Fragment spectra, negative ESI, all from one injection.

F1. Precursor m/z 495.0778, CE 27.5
strong (>30%): 178.9978 287.0195 315.0144 495.0780 [C21H19O14- (precursor)]
medium (5-30%): 109.0283 151.0027 233.0455 [C12H9O5-] 243.0298 [C13H7O5-] 271.0247 288.0269
Assignment: Likely formula C21H20O14 ([M-H]-, ion C21H19O14-).

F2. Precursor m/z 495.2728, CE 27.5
strong (>30%): 78.9578 152.9949 245.0429 [C6H14O8P-] 267.2329 [C17H31O2-] 495.2725 [C23H44O9P- (precursor)]
medium (5-30%): 171.0054
weak (<5%): 96.9686 246.0468 268.2359
Assignment: Fragments are those of a lysophosphatidylglycerol. Mass fits LPG 17:1, C23H45O9P, as [M-H]-. The chain is known only by its carbons and double bonds.

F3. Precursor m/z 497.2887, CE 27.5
strong (>30%): 269.2485 [C17H33O2-] 497.2885 [C23H46O9P- (precursor)]
medium (5-30%): 78.9578 152.9949 270.2523
weak (<5%): 227.0320 [C6H12O7P-]
Assignment: Level 3: LPG 17:0 | C23H47O9P | [M-H]-.

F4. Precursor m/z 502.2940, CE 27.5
strong (>30%): 277.2171 [C18H29O2-]
medium (5-30%): 78.9578 224.0689 [C7H15NO5P-] 278.2206 502.2939 [C25H45NO7P- (precursor)]
weak (<5%): 152.9949 168.0422 242.0798 245.0429
Assignment: Likely formula C25H46NO7P ([M-H]-, ion C25H45NO7P-). Likely class: Glycerophospholipids.
Structure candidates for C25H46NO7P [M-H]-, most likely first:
  CCC=CCC=CCC=CCCCCCCCC(=O)OCC(O)COP(=O)(O)OCCN(C)C, p=0.43
  none of these, p=0.57

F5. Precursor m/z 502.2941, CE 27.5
strong (>30%): 277.2171 [C18H29O2-]
medium (5-30%): 78.9577 278.2207
weak (<5%): 242.0795 502.2943 [C25H45NO7P- (precursor)]
Assignment: Likely formula C25H46NO7P ([M-H]-, ion C25H45NO7P-). Likely class: Glycerophospholipids.
Structure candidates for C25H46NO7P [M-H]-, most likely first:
  CCC=CCC=CCC=CCCCCCCCC(=O)OCC(O)COP(=O)(O)OCCN(C)C, p=0.43
  none of these, p=0.57

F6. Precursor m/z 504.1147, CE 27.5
strong (>30%): 255.0295 271.0248 300.0274 [C15H8O7-•] 301.0352 [C15H9O7-] 504.1151 [C23H22NO12- (precursor)]
medium (5-30%): 59.0125 151.0026 243.0299 [C13H7O5-] 323.0437 [C17H9NO6-•] 324.0513 [C17H10NO6- loss of C6H12O6]
Assignment: Likely formula C23H23NO12 ([M-H]-, ion C23H22NO12-).
Structure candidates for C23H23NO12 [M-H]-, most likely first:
  CC(=O)NC1C(Oc2c(-c3ccc(O)c(O)c3)oc3cc(O)cc(O)c3c2=O)OC(CO)C(O)C1O, p=0.44
  none of these, p=0.56

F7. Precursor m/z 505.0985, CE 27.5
strong (>30%): 271.0247 300.0274 [C15H8O7-•] 301.0347 505.0988 [C23H21O13- (precursor)]
medium (5-30%): 151.0027 243.0296 [C13H7O5-] 255.0296
weak (<5%): 178.9976 272.0301 302.0388
Assignment: [M-H]- of Quercetin-3-O-glucosyl-6''-acetate (C23H22O13); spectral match. c12c(O)cc(O)cc1oc(-c1ccc(O)c(O)c1)c(OC1OC(COC(C)=O)C(O)C(O)C1O)c2=O Isomers are not excluded. Compound class: Flavonoids.

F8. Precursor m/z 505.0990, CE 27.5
strong (>30%): 271.0247 300.0274 [C15H8O7-•] 301.0346 505.0989 [C23H21O13- (precursor)]
medium (5-30%): 151.0028 178.9978 243.0296 [C13H7O5-] 255.0297 272.0292
weak (<5%): 302.0387
Assignment: Neutral formula C23H22O13 ([M-H]-); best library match Quercetin-3-O-glucosyl-6''-acetate, SMILES CC(=O)OCC1OC(Oc2c(-c3ccc(O)c(O)c3)oc3cc(O)cc(O)c3c2=O)C(O)C(O)C1O. Regioisomers cannot be ruled out by MS2. Compound class: Flavonoids.

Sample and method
Species named by the depositors: Morus alba
MS platform: Q Exactive
Data set: Reference metabolome of Morus alba, several tissues, redundant spectra removed
